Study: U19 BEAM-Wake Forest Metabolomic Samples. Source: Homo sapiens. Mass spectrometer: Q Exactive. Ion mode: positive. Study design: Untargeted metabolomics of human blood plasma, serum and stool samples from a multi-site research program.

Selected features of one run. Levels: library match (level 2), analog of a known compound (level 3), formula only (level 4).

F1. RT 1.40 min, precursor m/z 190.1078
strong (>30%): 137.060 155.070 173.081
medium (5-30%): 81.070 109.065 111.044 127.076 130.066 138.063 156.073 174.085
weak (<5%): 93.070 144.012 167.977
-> Ion C8H16NO4+, likely [M+NH4]+ of C8H12O4; structure open.
Peak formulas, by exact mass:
81.070: C6H9+
93.070: C7H9+ loss of CH7NO4
109.065: C7H9O+ loss of CH7NO3
111.044: C6H7O2+ loss of C2H9NO2
127.076: C7H11O2+ loss of CH5NO2
137.060: C8H9O2+ loss of 2 H2O + NH3
155.070: C8H11O3+ loss of H2O + NH3
173.081: C8H13O4+ loss of NH3

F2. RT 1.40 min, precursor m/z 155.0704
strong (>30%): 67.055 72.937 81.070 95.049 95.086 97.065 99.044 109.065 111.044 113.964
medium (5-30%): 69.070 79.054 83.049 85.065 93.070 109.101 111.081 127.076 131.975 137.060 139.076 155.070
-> Composition C8H11O3+; not identified further.
Peak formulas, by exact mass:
67.055: C5H7+ loss of C3H4O3
69.070: C5H9+ loss of C3H2O3
79.054: C6H7+ loss of C2H4O3
81.070: C6H9+ loss of C2H2O3
83.049: C5H7O+ loss of C3H4O2
85.065: C5H9O+ loss of C3H2O2
93.070: C7H9+ loss of CH2O3
95.049: C6H7O+ loss of C2H4O2
97.065: C6H9O+ loss of C2H2O2
99.044: C5H7O2+ loss of C3H4O
109.065: C7H9O+ loss of CH2O2
111.044: C6H7O2+ loss of C2H4O
111.081: C7H11O+ loss of CO2
127.076: C7H11O2+ loss of CO
137.060: C8H9O2+ loss of H2O
155.070: C8H11O3+ precursor

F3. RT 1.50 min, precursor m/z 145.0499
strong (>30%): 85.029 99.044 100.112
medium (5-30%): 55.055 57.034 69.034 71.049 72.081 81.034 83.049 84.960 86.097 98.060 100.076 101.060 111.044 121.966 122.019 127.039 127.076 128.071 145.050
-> Composition C6H9O4+; not identified further.
Peak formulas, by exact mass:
55.055: C4H7+ loss of C2H2O4
57.034: C3H5O+ loss of C3H4O3
69.034: C4H5O+ loss of C2H4O3
71.049: C4H7O+ loss of C2H2O3
81.034: C5H5O+ loss of CH2O2 + H2O
83.049: C5H7O+ loss of CH2O3
85.029: C4H5O2+ loss of C2H4O2
99.044: C5H7O2+ loss of CH2O2
101.060: C5H9O2+ loss of CO2
127.039: C6H7O3+ loss of H2O
145.050: C6H9O4+ precursor

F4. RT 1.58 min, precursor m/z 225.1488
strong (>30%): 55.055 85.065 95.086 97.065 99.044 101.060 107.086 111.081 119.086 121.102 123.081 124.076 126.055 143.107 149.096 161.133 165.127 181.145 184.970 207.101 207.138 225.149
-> Ion C13H21O3+, likely [M+H]+ of C13H20O3; structure open.
Peak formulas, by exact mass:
55.055: C4H7+
85.065: C5H9O+
95.086: C7H11+
97.065: C6H9O+
99.044: C5H7O2+
101.060: C5H9O2+
107.086: C8H11+
111.081: C7H11O+
119.086: C9H11+
121.102: C9H13+
123.081: C8H11O+
143.107: C8H15O2+ loss of C5H6O
149.096: C10H13O+ loss of C3H8O2
161.133: C12H17+ loss of CH2O2 + H2O
165.127: C11H17O+ loss of C2H4O2
207.138: C13H19O2+ loss of H2O
225.149: C13H21O3+ precursor

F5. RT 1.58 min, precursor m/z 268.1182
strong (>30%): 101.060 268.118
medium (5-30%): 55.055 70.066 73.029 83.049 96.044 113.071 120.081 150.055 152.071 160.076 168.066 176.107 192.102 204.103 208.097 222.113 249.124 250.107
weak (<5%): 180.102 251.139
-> Composition C13H18NO5+; not identified further.
Peak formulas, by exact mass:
55.055: C4H7+
70.066: C4H8N+
73.029: C3H5O2+
83.049: C5H7O+
96.044: C5H6NO+
101.060: C5H9O2+
120.081: C8H10N+
150.055: C8H8NO2+
152.071: C8H10NO2+
160.076: C10H10NO+
168.066: C8H10NO3+
176.107: C11H14NO+ loss of C2H4O4
180.102: C10H14NO2+ loss of C3H4O3
192.102: C11H14NO2+ loss of C2H4O3
204.103: C12H14NO2+ loss of CH2O2 + H2O
208.097: C11H14NO3+ loss of C2H4O2
222.113: C12H16NO3+ loss of CH2O2
250.107: C13H16NO4+ loss of H2O
268.118: C13H18NO5+ precursor

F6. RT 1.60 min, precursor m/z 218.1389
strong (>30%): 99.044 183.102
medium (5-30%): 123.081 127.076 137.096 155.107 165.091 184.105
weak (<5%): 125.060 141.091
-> Ion C10H20NO4+, likely [M+NH4]+ of C10H16O4; structure open.
Candidates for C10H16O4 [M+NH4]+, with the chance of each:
6,9-dioxo-decanoic acid, CC(=O)CCC(=O)CCCCC(=O)O, p=0.18
other, p=0.82
Peak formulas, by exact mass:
99.044: C5H7O2+
123.081: C8H11O+ loss of C2H9NO3
125.060: C7H9O2+ loss of C3H11NO2
127.076: C7H11O2+ loss of C3H9NO2
137.096: C9H13O+ loss of CH7NO3
141.091: C8H13O2+ loss of C2H7NO2
155.107: C9H15O2+ loss of CH5NO2
165.091: C10H13O2+ loss of 2 H2O + NH3
183.102: C10H15O3+ loss of H2O + NH3

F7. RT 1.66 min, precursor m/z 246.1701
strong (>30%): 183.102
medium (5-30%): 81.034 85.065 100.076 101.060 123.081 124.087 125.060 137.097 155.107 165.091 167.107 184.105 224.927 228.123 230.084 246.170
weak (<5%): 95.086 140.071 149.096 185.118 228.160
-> Composition C12H24NO4+; not identified further.
Peak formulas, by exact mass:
81.034: C5H5O+
85.065: C5H9O+
95.086: C7H11+
101.060: C5H9O2+
123.081: C8H11O+
125.060: C7H9O2+
137.097: C9H13O+
149.096: C10H13O+ loss of C2H11NO3
155.107: C9H15O2+ loss of C3H9NO2
165.091: C10H13O2+ loss of C2H11NO2
167.107: C10H15O2+ loss of C2H9NO2
183.102: C10H15O3+ loss of C2H9NO
185.118: C10H17O3+ loss of C2H7NO
228.160: C12H22NO3+ loss of H2O
246.170: C12H24NO4+ precursor

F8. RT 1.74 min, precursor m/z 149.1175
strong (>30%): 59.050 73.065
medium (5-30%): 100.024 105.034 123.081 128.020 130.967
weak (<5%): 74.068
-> Ion C7H17O3+, likely [M+H]+ of C7H16O3; structure open. Likely class: Organooxygen compounds.
Peak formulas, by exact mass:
59.050: C3H7O+ loss of C4H10O2
73.065: C4H9O+ loss of C3H8O2

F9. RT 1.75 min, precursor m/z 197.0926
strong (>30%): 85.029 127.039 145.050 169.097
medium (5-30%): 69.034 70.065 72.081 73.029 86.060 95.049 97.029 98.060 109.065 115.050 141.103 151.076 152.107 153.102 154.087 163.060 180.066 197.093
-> Formula only (level 4): ion C9H13N2O3+; adduct uncertain.
Peak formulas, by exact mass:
69.034: C4H5O+
70.065: C4H8N+
72.081: C4H10N+
73.029: C3H5O2+
85.029: C4H5O2+
86.060: C4H8NO+
95.049: C6H7O+
97.029: C5H5O2+
98.060: C5H8NO+ loss of C4H5NO2
109.065: C7H9O+ loss of C2H4N2O2
115.050: C4H7N2O2+ loss of C5H6O
127.039: C6H7O3+ loss of C3H6N2
141.103: C7H13N2O+ loss of C2O2
153.102: C8H13N2O+ loss of CO2
154.087: C8H12NO2+ loss of HNCO
169.097: C8H13N2O2+ loss of CO
180.066: C9H10NO3+ loss of NH3
197.093: C9H13N2O3+ precursor

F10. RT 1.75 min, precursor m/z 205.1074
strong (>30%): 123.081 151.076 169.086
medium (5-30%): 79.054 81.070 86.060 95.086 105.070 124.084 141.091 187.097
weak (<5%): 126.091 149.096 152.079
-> Ion C9H17O5+, likely [M+H]+ of C9H16O5; structure open.
Peak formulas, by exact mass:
79.054: C6H7+
81.070: C6H9+
95.086: C7H11+
105.070: C8H9+
123.081: C8H11O+ loss of CH6O4
141.091: C8H13O2+ loss of CH2O2 + H2O
151.076: C9H11O2+ loss of 3 H2O
169.086: C9H13O3+ loss of 2 H2O
187.097: C9H15O4+ loss of H2O

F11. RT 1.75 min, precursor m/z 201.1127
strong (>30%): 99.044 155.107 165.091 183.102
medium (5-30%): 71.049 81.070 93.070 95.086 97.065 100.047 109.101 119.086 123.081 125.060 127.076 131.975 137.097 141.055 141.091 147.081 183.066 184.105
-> Composition C10H17O4+; not identified further.
Peak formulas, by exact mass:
71.049: C4H7O+
81.070: C6H9+
93.070: C7H9+
95.086: C7H11+
97.065: C6H9O+
99.044: C5H7O2+
109.101: C8H13+ loss of C2H4O4
119.086: C9H11+ loss of CH6O4
123.081: C8H11O+ loss of C2H6O3
125.060: C7H9O2+ loss of C3H8O2
127.076: C7H11O2+ loss of C3H6O2
137.097: C9H13O+ loss of CH2O2 + H2O
141.055: C7H9O3+ loss of C3H8O
141.091: C8H13O2+ loss of C2H4O2
147.081: C10H11O+ loss of 3 H2O
155.107: C9H15O2+ loss of CH2O2
165.091: C10H13O2+ loss of 2 H2O
183.102: C10H15O3+ loss of H2O

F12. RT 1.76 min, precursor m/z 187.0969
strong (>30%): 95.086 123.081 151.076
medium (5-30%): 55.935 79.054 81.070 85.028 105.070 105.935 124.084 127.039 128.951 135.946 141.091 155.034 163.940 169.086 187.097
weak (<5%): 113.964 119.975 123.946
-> Composition C9H15O4+; not identified further. Co-elutes with F10, which gives this ion as a fragment: possibly formed in the source.
Peak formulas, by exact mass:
79.054: C6H7+
81.070: C6H9+
85.028: C4H5O2+
95.086: C7H11+ loss of C2H4O4
105.070: C8H9+ loss of CH6O4
123.081: C8H11O+ loss of CH2O2 + H2O
127.039: C6H7O3+ loss of C3H8O
141.091: C8H13O2+ loss of CH2O2
151.076: C9H11O2+ loss of 2 H2O
169.086: C9H13O3+ loss of H2O
187.097: C9H15O4+ precursor

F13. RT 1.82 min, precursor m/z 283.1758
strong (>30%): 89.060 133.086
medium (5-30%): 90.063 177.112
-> [M+H]+ of Hexaethylene glycol (C12H26O7); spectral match. C(COCCOCCOCCO)OCCOCCO.
Peak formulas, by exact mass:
89.060: C4H9O2+ from *CCOCCO
133.086: C6H13O3+ from *CCOCCOCCO
177.112: C8H17O4+ from *CCOCCOCCOCCO

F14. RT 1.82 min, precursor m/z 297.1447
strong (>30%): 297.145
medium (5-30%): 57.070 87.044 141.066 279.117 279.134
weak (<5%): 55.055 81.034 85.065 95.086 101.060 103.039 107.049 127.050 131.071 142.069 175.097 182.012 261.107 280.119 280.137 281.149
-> Composition C14H21N2O5+; not identified further.
Peak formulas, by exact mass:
55.055: C4H7+
57.070: C4H9+
81.034: C5H5O+
85.065: C5H9O+
87.044: C4H7O2+
95.086: C7H11+
101.060: C5H9O2+
103.039: C4H7O3+
107.049: C7H7O+
127.050: C5H7N2O2+
131.071: C6H11O3+
141.066: C6H9N2O2+
175.097: C8H15O4+
279.134: C14H19N2O4+ loss of H2O
280.119: C14H18NO5+ loss of NH3
297.145: C14H21N2O5+ precursor

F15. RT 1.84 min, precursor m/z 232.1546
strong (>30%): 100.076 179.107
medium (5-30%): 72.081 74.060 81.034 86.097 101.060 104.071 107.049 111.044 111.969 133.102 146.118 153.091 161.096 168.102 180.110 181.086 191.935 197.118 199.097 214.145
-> Composition C11H22NO4+; not identified further.
Peak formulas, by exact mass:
81.034: C5H5O+
101.060: C5H9O2+
107.049: C7H7O+
111.044: C6H7O2+
133.102: C10H13+ loss of CH9NO4
153.091: C9H13O2+ loss of C2H9NO2
161.096: C11H13O+ loss of H9NO3
168.102: C9H14NO2+ loss of C2H8O2
179.107: C11H15O2+ loss of 2 H2O + NH3
197.118: C11H17O3+ loss of H2O + NH3
214.145: C11H20NO3+ loss of H2O

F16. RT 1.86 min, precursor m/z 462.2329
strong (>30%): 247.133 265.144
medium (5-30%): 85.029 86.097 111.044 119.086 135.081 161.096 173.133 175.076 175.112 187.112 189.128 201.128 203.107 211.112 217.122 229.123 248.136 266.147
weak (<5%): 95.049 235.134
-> Ion C21H36NO10+, likely [M+NH4]+ of C21H32O10; structure open. Likely class: Prenol lipids.
Candidates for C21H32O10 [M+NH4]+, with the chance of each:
dihydrophaseic acid 4-O-glucoside, CC(C=CC1(O)C2(C)COC1(C)CC(OC1OC(CO)C(O)C(O)C1O)C2)=CC(=O)O, p=0.27
CC1C2(OC3OC(CO)C(O)C(O)C3O)CC34CC(=O)OC3(CC(O)C4C)C1(C)CO2, p=0.05
other, p=0.68
Peak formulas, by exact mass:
85.029: C4H5O2+
95.049: C6H7O+
111.044: C6H7O2+
119.086: C9H11+
135.081: C9H11O+
161.096: C11H13O+
173.133: C13H17+
175.076: C11H11O2+
175.112: C12H15O+
187.112: C13H15O+
189.128: C13H17O+
201.128: C14H17O+
203.107: C13H15O2+
211.112: C15H15O+
217.122: C14H17O2+
229.123: C15H17O2+
235.134: C14H19O3+
247.133: C15H19O3+
265.144: C15H21O4+

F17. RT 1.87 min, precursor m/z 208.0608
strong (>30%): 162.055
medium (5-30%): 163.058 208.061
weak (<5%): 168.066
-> Ion C10H10NO4+, likely [M+H]+ of C10H9NO4; structure open.
Peak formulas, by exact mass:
162.055: C9H8NO2+ loss of CH2O2
208.061: C10H10NO4+ precursor

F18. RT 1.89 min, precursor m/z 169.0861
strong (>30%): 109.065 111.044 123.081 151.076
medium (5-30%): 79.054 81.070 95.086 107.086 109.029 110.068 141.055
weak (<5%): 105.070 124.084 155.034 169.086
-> Composition C9H13O3+; not identified further.
Candidates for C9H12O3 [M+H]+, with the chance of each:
3-methyl-2-(3-oxobutyl)-2H-furan-5-one, CC(=O)CCC1OC(=O)C=C1C, p=0.18
Epoxyoxophorone, CC1(C)CC(=O)C2OC2(C)C1=O, p=0.04
2-(3-oxobutyl)cyclopentane-1,3-dione, CC(=O)CCC1C(=O)CCC1=O, p=0.03
CC(=O)CCC1=C(C)COC1=O (in silico), p=0.03
other, p=0.72
Peak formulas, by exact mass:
79.054: C6H7+ loss of C3H6O3
81.070: C6H9+ loss of C3H4O3
95.086: C7H11+ loss of C2H2O3
105.070: C8H9+ loss of CH2O2 + H2O
107.086: C8H11+ loss of CH2O3
109.029: C6H5O2+ loss of C3H8O
109.065: C7H9O+ loss of C2H4O2
111.044: C6H7O2+ loss of C3H6O
123.081: C8H11O+ loss of CH2O2
141.055: C7H9O3+ loss of C2H4
151.076: C9H11O2+ loss of H2O
169.086: C9H13O3+ precursor

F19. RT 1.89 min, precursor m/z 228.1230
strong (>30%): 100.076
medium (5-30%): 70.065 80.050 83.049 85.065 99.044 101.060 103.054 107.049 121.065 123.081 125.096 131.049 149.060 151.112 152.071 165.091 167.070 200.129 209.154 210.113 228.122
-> Composition C11H18NO4+; not identified further.
Peak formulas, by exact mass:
70.065: C4H8N+
80.050: C5H6N+
83.049: C5H7O+
85.065: C5H9O+
99.044: C5H7O2+
100.076: C5H10NO+
101.060: C5H9O2+
103.054: C8H7+
107.049: C7H7O+
121.065: C8H9O+
123.081: C8H11O+
125.096: C8H13O+
131.049: C9H7O+ loss of C2H11NO3
149.060: C9H9O2+ loss of C2H9NO2
151.112: C10H15O+ loss of CH3NO3
152.071: C8H10NO2+ loss of C3H8O2
165.091: C10H13O2+ loss of CH5NO2
167.070: C9H11O3+ loss of C2H7NO
200.129: C10H18NO3+ loss of CO
210.113: C11H16NO3+ loss of H2O
228.122: C11H18NO4+ precursor

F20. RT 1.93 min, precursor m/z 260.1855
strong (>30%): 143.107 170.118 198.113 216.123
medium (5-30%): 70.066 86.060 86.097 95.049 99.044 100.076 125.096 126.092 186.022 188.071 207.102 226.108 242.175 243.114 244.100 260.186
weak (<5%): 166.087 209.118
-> Ion formula probably C13H26NO4+.
Peak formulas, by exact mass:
70.066: C4H8N+
86.060: C4H8NO+
86.097: C5H12N+
95.049: C6H7O+
99.044: C5H7O2+
100.076: C5H10NO+
125.096: C8H13O+
126.092: C7H12NO+
143.107: C8H15O2+
170.118: C9H16NO2+ loss of C4H10O2
198.113: C10H16NO3+ loss of C3H10O
216.123: C10H18NO4+ loss of C3H8
242.175: C13H24NO3+ loss of H2O
260.186: C13H26NO4+ precursor
